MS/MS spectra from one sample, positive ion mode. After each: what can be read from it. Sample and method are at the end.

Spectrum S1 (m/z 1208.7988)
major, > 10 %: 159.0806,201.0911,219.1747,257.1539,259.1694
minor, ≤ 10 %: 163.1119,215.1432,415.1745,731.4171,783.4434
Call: Unknown. Eluted at 376 s.

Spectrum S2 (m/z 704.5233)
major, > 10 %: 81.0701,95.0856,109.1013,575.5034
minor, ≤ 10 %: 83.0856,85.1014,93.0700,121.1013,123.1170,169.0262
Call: The ion is C38H75NO8P+. Likely class: Glycerophospholipids. Confidence 1.00. Eluted at 377 s.
Annotated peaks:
  575.5034: C37H67O4+
  169.0262: C4H10O5P+
  123.1170: C9H15+
  121.1013: C9H13+
  109.1013: C8H13+
  95.0856: C7H11+
  93.0700: C7H9+
  85.1014: C6H13+
  83.0856: C6H11+
  81.0701: C6H9+

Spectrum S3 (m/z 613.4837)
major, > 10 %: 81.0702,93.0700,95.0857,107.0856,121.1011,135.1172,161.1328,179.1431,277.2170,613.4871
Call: C39H65O5+; most likely C39H64O5 as [M+H]+. No structure assigned. Likely class: Glycerolipids. Confidence 0.90. Eluted at 380 s.
Annotated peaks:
  613.4871: C39H65O5+ precursor
  277.2170: C18H29O2+
  179.1431: C12H19O+
  161.1328: C12H17+
  135.1172: C10H15+
  121.1011: C9H13+
  107.0856: C8H11+
  95.0857: C7H11+
  93.0700: C7H9+
  81.0702: C6H9+

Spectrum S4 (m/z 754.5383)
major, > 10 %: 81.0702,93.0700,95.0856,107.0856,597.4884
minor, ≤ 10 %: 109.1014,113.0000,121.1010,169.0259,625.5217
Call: The ion is C40H78NNaO8P+. Another ion of the same compound would help confirm this. Confidence 0.93. Eluted at 383 s.
Annotated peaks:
  121.1010: C9H13+
  109.1014: C8H13+
  107.0856: C8H11+
  95.0856: C7H11+
  93.0700: C7H9+
  81.0702: C6H9+

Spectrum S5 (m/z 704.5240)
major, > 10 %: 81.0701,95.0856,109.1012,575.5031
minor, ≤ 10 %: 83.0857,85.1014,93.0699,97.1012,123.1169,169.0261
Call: The ion is C38H75NO8P+. Likely class: Glycerophospholipids. Confidence 1.00. Eluted at 384 s.
Annotated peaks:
  575.5031: C37H67O4+
  169.0261: C4H10O5P+
  123.1169: C9H15+
  109.1012: C8H13+
  97.1012: C7H13+
  95.0856: C7H11+
  93.0699: C7H9+
  85.1014: C6H13+
  83.0857: C6H11+
  81.0701: C6H9+

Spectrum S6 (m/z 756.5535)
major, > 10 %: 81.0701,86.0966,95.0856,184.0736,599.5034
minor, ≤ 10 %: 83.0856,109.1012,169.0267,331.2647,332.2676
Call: phosphatidylcholine; PC 34:3; C42H78NO8P; [M+H]+. Sum composition; the individual chains are not resolved. Eluted at 386 s.
Annotated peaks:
  599.5034: C39H67O4+
  331.2647: C22H35O2+
  184.0736: C5H15NO4P+
  169.0267: C4H10O5P+
  95.0856: C7H11+
  86.0966: C5H12N+
  81.0701: C6H9+

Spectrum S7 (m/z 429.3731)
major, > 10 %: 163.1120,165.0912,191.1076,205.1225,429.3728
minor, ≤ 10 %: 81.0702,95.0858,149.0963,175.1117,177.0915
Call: The ion is C29H49O2+. Likely class: Prenol lipids. Confidence 0.98. Eluted at 388 s.
Annotated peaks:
  429.3728: C29H49O2+ precursor
  205.1225: C13H17O2+
  191.1076: C12H15O2+
  177.0915: C11H13O2+
  175.1117: C12H15O+
  165.0912: C10H13O2+
  163.1120: C11H15O+
  149.0963: C10H13O+
  95.0858: C7H11+

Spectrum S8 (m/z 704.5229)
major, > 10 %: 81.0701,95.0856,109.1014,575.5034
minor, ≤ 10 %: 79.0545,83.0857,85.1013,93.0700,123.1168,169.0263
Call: The ion is C38H75NO8P+. Likely class: Glycerophospholipids. Confidence 1.00. Eluted at 390 s.
Annotated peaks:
  575.5034: C37H67O4+
  169.0263: C4H10O5P+
  123.1168: C9H15+
  109.1014: C8H13+
  95.0856: C7H11+
  93.0700: C7H9+
  85.1013: C6H13+
  83.0857: C6H11+
  81.0701: C6H9+
  79.0545: C6H7+

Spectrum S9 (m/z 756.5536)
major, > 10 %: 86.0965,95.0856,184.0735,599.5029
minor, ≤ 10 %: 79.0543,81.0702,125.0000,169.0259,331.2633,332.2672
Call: Fragments are those of a phosphatidylcholine. Mass fits PC 34:3, C42H78NO8P, as [M+H]+. Eluted at 391 s.
Annotated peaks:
  599.5029: C39H67O4+
  184.0735: C5H15NO4P+
  169.0259: C4H10O5P+
  95.0856: C7H11+
  86.0965: C5H12N+
  81.0702: C6H9+

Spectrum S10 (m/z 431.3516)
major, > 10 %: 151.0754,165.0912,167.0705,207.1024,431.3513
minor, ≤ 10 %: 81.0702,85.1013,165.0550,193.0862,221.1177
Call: The ion is C28H47O3+. Confidence 0.99. Eluted at 393 s.
Annotated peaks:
  431.3513: C28H47O3+ precursor
  221.1177: C13H17O3+
  207.1024: C12H15O3+
  193.0862: C11H13O3+
  167.0705: C9H11O3+
  165.0912: C10H13O2+
  165.0550: C9H9O3+
  151.0754: C9H11O2+
  85.1013: C6H13+
  81.0702: C6H9+

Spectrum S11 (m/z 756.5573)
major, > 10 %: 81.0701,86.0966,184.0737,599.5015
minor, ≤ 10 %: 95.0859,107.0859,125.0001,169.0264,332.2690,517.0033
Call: PC 34:3, C42H78NO8P, [M+H]+; phosphatidylcholine by its class-specific fragments. Eluted at 403 s.
Annotated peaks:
  599.5015: C39H67O4+
  184.0737: C5H15NO4P+
  86.0966: C5H12N+
  81.0701: C6H9+

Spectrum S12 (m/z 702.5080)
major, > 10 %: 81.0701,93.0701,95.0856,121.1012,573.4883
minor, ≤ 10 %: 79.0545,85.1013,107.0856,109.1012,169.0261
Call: The ion is C38H73NO8P+. Likely class: Glycerophospholipids. Confidence 0.99. Eluted at 405 s.
Annotated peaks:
  573.4883: C37H65O4+
  169.0261: C4H10O5P+
  121.1012: C9H13+
  109.1012: C8H13+
  107.0856: C8H11+
  95.0856: C7H11+
  93.0701: C7H9+
  85.1013: C6H13+
  81.0701: C6H9+
  79.0545: C6H7+

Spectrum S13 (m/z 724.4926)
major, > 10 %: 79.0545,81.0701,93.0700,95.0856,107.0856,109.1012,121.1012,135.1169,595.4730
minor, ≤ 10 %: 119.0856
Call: The ion is C38H72NNaO8P+. Another ion of the same compound would help confirm this. Confidence 0.92. Eluted at 406 s.
Annotated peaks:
  135.1169: C10H15+
  121.1012: C9H13+
  119.0856: C9H11+
  109.1012: C8H13+
  107.0856: C8H11+
  95.0856: C7H11+
  93.0700: C7H9+
  81.0701: C6H9+
  79.0545: C6H7+

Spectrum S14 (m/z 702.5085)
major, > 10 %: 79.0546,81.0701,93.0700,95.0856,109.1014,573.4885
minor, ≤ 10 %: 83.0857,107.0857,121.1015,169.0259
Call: The ion is C38H73NO8P+. Likely class: Glycerophospholipids. Confidence 0.99. Eluted at 410 s.
Annotated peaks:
  573.4885: C37H65O4+
  169.0259: C4H10O5P+
  121.1015: C9H13+
  109.1014: C8H13+
  107.0857: C8H11+
  95.0856: C7H11+
  93.0700: C7H9+
  83.0857: C6H11+
  81.0701: C6H9+
  79.0546: C6H7+

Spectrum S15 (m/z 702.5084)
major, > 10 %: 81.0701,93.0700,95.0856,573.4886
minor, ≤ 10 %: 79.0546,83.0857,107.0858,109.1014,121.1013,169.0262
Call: The ion is C38H73NO8P+. Likely class: Glycerophospholipids. Confidence 0.99. Eluted at 415 s.
Annotated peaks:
  573.4886: C37H65O4+
  169.0262: C4H10O5P+
  121.1013: C9H13+
  109.1014: C8H13+
  107.0858: C8H11+
  95.0856: C7H11+
  93.0700: C7H9+
  83.0857: C6H11+
  81.0701: C6H9+
  79.0546: C6H7+

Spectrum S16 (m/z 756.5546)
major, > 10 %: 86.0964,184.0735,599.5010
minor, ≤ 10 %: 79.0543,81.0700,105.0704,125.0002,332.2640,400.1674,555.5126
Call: [M+H]+ of PC 34:3, C42H78NO8P (rule-based lipid annotation). Eluted at 420 s.
Annotated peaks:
  184.0735: C5H15NO4P+
  86.0964: C5H12N+
  81.0700: C6H9+

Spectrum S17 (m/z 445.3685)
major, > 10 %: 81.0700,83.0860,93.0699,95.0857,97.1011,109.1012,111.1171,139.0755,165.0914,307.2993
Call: The ion is C29H49O3+. Confidence 0.98. Eluted at 423 s.
Annotated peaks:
  307.2993: C21H39O+
  165.0914: C10H13O2+
  139.0755: C8H11O2+
  111.1171: C8H15+
  109.1012: C8H13+
  97.1011: C7H13+
  95.0857: C7H11+
  93.0699: C7H9+
  83.0860: C6H11+
  81.0700: C6H9+

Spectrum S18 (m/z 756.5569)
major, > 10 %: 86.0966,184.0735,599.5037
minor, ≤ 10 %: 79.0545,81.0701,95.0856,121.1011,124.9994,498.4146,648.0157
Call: Lipid: PC 34:3 (C42H78NO8P, [M+H]+). Eluted at 424 s.
Annotated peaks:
  599.5037: C39H67O4+
  184.0735: C5H15NO4P+
  95.0856: C7H11+
  86.0966: C5H12N+
  81.0701: C6H9+

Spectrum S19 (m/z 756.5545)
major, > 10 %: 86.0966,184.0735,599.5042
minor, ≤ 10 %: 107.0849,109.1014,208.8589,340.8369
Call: phosphatidylcholine; PC 34:3; C42H78NO8P; [M+H]+. Eluted at 425 s.
Annotated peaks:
  599.5042: C39H67O4+
  184.0735: C5H15NO4P+
  86.0966: C5H12N+

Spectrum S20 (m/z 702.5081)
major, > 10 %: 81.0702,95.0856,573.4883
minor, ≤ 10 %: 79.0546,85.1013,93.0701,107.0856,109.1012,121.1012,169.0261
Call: The ion is C38H73NO8P+. Likely class: Glycerophospholipids. Confidence 0.99. Eluted at 426 s.
Annotated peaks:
  573.4883: C37H65O4+
  169.0261: C4H10O5P+
  121.1012: C9H13+
  109.1012: C8H13+
  107.0856: C8H11+
  95.0856: C7H11+
  93.0701: C7H9+
  85.1013: C6H13+
  81.0702: C6H9+
  79.0546: C6H7+

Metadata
Source: Cucumis melo
Acquired on: Q Exactive
Sample metadata: treatment: Pseudomonas 1606; material: stem 5
Dataset: bacterized plants
MassIVE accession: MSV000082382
